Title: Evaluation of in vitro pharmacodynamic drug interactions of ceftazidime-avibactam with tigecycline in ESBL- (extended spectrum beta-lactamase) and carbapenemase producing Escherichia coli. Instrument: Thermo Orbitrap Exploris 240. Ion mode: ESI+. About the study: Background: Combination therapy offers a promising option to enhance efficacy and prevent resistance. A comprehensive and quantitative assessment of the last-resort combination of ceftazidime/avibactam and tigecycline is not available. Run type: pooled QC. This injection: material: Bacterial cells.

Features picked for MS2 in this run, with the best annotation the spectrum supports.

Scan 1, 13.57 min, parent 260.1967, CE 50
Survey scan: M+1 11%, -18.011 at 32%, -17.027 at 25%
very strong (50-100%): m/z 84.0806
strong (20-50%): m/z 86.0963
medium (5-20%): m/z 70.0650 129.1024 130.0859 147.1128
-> C12H26N3O3+; most likely C12H25N3O3 as [M+H]+. No structure assigned. Class: Carboxylic acids and derivatives. Estimated probability 0.98.
Assigned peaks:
147.1128 = C6H15N2O2+
130.0859 = C6H12NO2+
129.1024 = C6H13N2O+
86.0963 = C5H12N+
84.0806 = C5H10N+
70.0650 = C4H8N+

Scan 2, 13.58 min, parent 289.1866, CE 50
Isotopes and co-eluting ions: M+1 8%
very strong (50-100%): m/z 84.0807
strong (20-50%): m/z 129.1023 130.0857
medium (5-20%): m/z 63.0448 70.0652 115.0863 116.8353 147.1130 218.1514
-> C12H25N4O4+; most likely C12H24N4O4 as [M+H]+. No structure assigned. Estimated probability 0.99.
Assigned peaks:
147.1130 = C6H15N2O2+
130.0857 = C6H12NO2+
129.1023 = C6H13N2O+
115.0863 = C5H11N2O+
84.0807 = C5H10N+
70.0652 = C4H8N+
63.0448 = C2H7O2+
Ranked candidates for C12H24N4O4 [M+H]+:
alanylalanyllysine, CC(N)C(=O)NC(C)C(=O)NC(CCCCN)C(=O)O 0.42
other 0.58

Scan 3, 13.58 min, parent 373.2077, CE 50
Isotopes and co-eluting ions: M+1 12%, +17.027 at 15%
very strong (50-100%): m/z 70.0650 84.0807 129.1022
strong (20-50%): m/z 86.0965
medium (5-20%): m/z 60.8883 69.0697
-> Best ion formula, uncertain: C16H29N4O6+. Estimated probability 0.85.
Assigned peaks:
129.1022 = C6H13N2O+
86.0965 = C5H12N+
84.0807 = C5H10N+
70.0650 = C4H8N+
69.0697 = C5H9+

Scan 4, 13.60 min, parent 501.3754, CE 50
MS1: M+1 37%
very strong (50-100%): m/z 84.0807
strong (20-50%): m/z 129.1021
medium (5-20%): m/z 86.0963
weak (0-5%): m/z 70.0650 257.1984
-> Level 3: related to the [M+H]+ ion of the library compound, CC(C)CC(N)C(=O)NC(CO)C(=O)NC(CCCCN)C(=O)NC(CC(C)C)C(N)=O, with +C3H6 (+42.0470 Da). So [M+H]+ of C24H48N6O5. The formula is firmer than the structure.
Assigned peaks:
129.1021 = C6H13N2O+
86.0963 = C5H12N+
84.0807 = C5H10N+

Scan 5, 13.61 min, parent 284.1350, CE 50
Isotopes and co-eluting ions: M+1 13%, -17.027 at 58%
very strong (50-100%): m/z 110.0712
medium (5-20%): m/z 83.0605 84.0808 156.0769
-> C11H18N5O4+; most likely C11H17N5O4 as [M+H]+. No structure assigned. Estimated probability 0.99.
Assigned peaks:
156.0769 = C6H10N3O2+
110.0712 = C5H8N3+
84.0808 = C5H10N+
83.0605 = C4H7N2+

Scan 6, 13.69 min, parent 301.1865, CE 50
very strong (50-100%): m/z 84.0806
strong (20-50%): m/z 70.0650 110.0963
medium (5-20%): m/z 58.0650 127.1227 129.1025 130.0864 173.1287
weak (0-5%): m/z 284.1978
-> C13H25N4O4+; most likely C13H24N4O4 as [M+H]+. No structure assigned. Estimated probability 0.98.
Assigned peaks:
173.1287 = C8H17N2O2+
130.0864 = C6H12NO2+
129.1025 = C6H13N2O+
127.1227 = C7H15N2+
110.0963 = C7H12N+
84.0806 = C5H10N+
70.0650 = C4H8N+
58.0650 = C3H8N+

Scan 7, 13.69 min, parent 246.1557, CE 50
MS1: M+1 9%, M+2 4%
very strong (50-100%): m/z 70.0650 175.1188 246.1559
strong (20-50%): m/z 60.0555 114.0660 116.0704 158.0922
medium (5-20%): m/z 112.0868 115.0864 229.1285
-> Level 3: related to the [M+H]+ ion of Valylarginine, CC(C)C(N)C(=O)NC(CCCN=C(N)N)C(=O)O, with -C2H4 (-28.0313 Da). That gives C9H19N5O3 ([M+H]+). The scaffold is a hypothesis.
Assigned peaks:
246.1559 = C9H20N5O3+ (precursor)
229.1285 = C9H17N4O3+
175.1188 = C6H15N4O2+
158.0922 = C6H12N3O2+
116.0704 = C5H10NO2+
115.0864 = C5H11N2O+
114.0660 = C4H8N3O+
112.0868 = C5H10N3+
70.0650 = C4H8N+

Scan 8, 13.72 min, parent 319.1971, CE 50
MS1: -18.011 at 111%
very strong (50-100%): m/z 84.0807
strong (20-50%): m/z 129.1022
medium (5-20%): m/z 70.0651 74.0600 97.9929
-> C13H27N4O5+; most likely C13H26N4O5 as [M+H]+. No structure assigned. Estimated probability 0.98.
Assigned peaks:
129.1022 = C6H13N2O+
84.0807 = C5H10N+
74.0600 = C3H8NO+
70.0651 = C4H8N+

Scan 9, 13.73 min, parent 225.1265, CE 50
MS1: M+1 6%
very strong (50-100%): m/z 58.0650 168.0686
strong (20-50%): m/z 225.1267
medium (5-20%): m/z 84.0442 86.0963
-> Ion formula C8H21N2O3S+; adduct and structure open. Class: Organic sulfonic acids and derivatives. Estimated probability 1.00.
Assigned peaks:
225.1267 = C8H21N2O3S+ (precursor)
168.0686 = C5H14NO3S+
86.0963 = C5H12N+
84.0442 = C4H6NO+
58.0650 = C3H8N+
Ranked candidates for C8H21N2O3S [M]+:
3-aminopropyl-dimethyl-(3-sulfopropyl)azanium, C[N+](C)(CCCN)CCCS(=O)(=O)O 0.30
other 0.70

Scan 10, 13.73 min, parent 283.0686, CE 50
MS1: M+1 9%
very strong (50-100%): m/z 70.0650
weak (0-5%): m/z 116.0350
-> Ion formula C10H16KN2O5+; adduct and structure open. This ion alone may not settle the call. Estimated probability 0.93.
Assigned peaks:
116.0350 = C4H6NO3+
70.0650 = C4H8N+

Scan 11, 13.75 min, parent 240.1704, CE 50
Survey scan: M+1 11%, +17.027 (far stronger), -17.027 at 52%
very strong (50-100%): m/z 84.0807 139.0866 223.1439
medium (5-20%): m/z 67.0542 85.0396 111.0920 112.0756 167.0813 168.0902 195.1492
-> Ion formula C12H22N3O2+; adduct and structure open. Estimated probability 0.94.
Assigned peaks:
223.1439 = C12H19N2O2+
195.1492 = C11H19N2O+
167.0813 = C8H11N2O2+
139.0866 = C7H11N2O+
112.0756 = C6H10NO+
111.0920 = C6H11N2+
85.0396 = C3H5N2O+
84.0807 = C5H10N+
67.0542 = C5H7+

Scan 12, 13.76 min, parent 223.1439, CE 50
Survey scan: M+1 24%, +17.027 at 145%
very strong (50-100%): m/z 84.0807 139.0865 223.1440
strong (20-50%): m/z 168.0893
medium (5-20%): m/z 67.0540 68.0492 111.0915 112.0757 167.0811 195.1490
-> Ion formula C12H19N2O2+; adduct and structure open. Estimated probability 0.97. Co-elutes with 11, which gives this ion as a fragment: possibly formed in the source.
Assigned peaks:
223.1440 = C12H19N2O2+ (precursor)
195.1490 = C11H19N2O+
168.0893 = C8H12N2O2+•
167.0811 = C8H11N2O2+
139.0865 = C7H11N2O+
112.0757 = C6H10NO+
111.0915 = C6H11N2+
84.0807 = C5H10N+
68.0492 = C4H6N+
67.0540 = C5H7+

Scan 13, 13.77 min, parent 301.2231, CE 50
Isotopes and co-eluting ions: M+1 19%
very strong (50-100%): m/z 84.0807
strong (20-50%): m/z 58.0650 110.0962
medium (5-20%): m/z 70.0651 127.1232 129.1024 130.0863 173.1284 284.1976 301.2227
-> C14H29N4O3+; most likely C14H28N4O3 as [M+H]+. No structure assigned. Class: Carboxylic acids and derivatives. Estimated probability 0.85.
Assigned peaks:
301.2227 = C14H29N4O3+ (precursor)
284.1976 = C14H26N3O3+
173.1284 = C8H17N2O2+
130.0863 = C6H12NO2+
129.1024 = C6H13N2O+
127.1232 = C7H15N2+
110.0962 = C7H12N+
84.0807 = C5H10N+
70.0651 = C4H8N+
58.0650 = C3H8N+

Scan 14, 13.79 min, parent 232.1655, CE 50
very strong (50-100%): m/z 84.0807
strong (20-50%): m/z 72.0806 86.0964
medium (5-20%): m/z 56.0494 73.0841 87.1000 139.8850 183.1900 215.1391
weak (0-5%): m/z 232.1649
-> Ion formula C10H22N3O3+; adduct and structure open. Estimated probability 0.98.
Assigned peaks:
232.1649 = C10H22N3O3+ (precursor)
215.1391 = C10H19N2O3+
86.0964 = C5H12N+
84.0807 = C5H10N+
72.0806 = C4H10N+
56.0494 = C3H6N+

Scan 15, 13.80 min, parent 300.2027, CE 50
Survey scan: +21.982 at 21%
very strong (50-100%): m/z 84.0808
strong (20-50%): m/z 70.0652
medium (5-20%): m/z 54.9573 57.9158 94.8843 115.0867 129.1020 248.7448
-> C13H26N5O3+; most likely C13H25N5O3 as [M+H]+. No structure assigned. Estimated probability 0.96.
Assigned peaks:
129.1020 = C6H13N2O+
115.0867 = C5H11N2O+
84.0808 = C5H10N+
70.0652 = C4H8N+
Ranked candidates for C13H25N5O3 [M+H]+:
NCCCCC(NC(=O)C1CCCN1)C(=O)NCC(N)=O 0.12
NCCCCC(N)C(=O)NCC(=O)N1CCCC1C(N)=O (in silico) 0.10
NCCCCC(NC(=O)CN)C(=O)N1CCCC1C(N)=O (in silico) 0.03
other 0.75

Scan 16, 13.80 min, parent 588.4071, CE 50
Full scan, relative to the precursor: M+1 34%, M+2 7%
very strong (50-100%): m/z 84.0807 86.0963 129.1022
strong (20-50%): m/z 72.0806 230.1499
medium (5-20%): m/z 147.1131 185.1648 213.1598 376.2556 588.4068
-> C27H54N7O7+; most likely C27H53N7O7 as [M+H]+. No structure assigned. Class: Polypeptides. Estimated probability 1.00.
Assigned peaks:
588.4068 = C27H54N7O7+ (precursor)
376.2556 = C16H34N5O5+
230.1499 = C10H20N3O3+
213.1598 = C11H21N2O2+
185.1648 = C10H21N2O+
147.1131 = C6H15N2O2+
129.1022 = C6H13N2O+
86.0963 = C5H12N+
84.0807 = C5H10N+
72.0806 = C4H10N+
Ranked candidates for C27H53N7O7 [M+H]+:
CCC(C)C(NC(=O)C(N)C(C)C)C(=O)NC(C(=O)NC(CCCCN)C(=O)NC(CCCCN)C(=O)O)C(C)O (in silico) 0.15
other 0.85

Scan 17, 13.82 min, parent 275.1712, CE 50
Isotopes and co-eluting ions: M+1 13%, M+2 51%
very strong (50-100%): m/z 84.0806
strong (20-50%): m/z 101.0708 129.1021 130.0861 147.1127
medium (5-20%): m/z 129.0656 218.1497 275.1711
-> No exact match. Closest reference: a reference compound, NC(CCCCNC(=O)CCC(N)C(=O)O)C(=O)O ([M+H]+ 276.1554), shifted by -0.9840 (+HN -O). Ion C11H23N4O4+, neutral C11H22N4O4. The scaffold is a hypothesis.
Assigned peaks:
275.1711 = C11H23N4O4+ (precursor)
147.1127 = C6H15N2O2+
130.0861 = C6H12NO2+
129.1021 = C6H13N2O+
129.0656 = C5H9N2O2+
101.0708 = C4H9N2O+
84.0806 = C5H10N+

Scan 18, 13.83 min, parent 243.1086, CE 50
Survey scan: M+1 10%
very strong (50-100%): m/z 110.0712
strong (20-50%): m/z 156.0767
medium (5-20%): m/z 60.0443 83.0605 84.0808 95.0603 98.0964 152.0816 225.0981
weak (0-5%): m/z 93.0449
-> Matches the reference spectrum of Ser-His. Formula C9H14N4O4, ion [M+H]+, structure NC(CO)C(=O)NC(Cc1cnc[nH]1)C(=O)O. Belongs to Carboxylic acids and derivatives.
Assigned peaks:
225.0981 = C9H13N4O3+
156.0767 = C6H10N3O2+ (piece *NC(Cc1cnc[nH]1)C(=O)O)
152.0816 = C7H10N3O+
110.0712 = C5H8N3+ histidine immonium
95.0603 = C5H7N2+
83.0605 = C4H7N2+ (piece *Cc1cnc[nH]1)
60.0443 = C2H6NO+

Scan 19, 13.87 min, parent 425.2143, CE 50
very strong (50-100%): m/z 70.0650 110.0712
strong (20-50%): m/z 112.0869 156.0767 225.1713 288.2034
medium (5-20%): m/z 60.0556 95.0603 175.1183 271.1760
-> C18H29N6O6+; most likely C18H28N6O6 as [M+H]+. No structure assigned. Estimated probability 0.93.
Assigned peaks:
288.2034 = C12H26N5O3+
271.1760 = C12H23N4O3+
225.1713 = C11H21N4O+
175.1183 = C6H15N4O2+
156.0767 = C6H10N3O2+
112.0869 = C5H10N3+
110.0712 = C5H8N3+
95.0603 = C5H7N2+
70.0650 = C4H8N+

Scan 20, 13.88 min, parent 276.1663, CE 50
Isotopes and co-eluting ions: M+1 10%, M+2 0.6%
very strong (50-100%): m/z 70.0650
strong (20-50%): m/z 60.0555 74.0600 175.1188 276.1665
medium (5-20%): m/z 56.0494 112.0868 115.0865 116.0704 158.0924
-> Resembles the [M+H]+ spectrum of Valylarginine (CC(C)C(N)C(=O)NC(CCCN=C(N)N)C(=O)O, m/z 274.1874); the precursor differs by +O -CH2. Likely C10H21N5O4, observed as [M+H]+. The link is tentative.
Assigned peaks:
276.1665 = C10H22N5O4+ (precursor)
175.1188 = C6H15N4O2+
158.0924 = C6H12N3O2+
116.0704 = C5H10NO2+
115.0865 = C5H11N2O+
112.0868 = C5H10N3+
74.0600 = C3H8NO+
70.0650 = C4H8N+
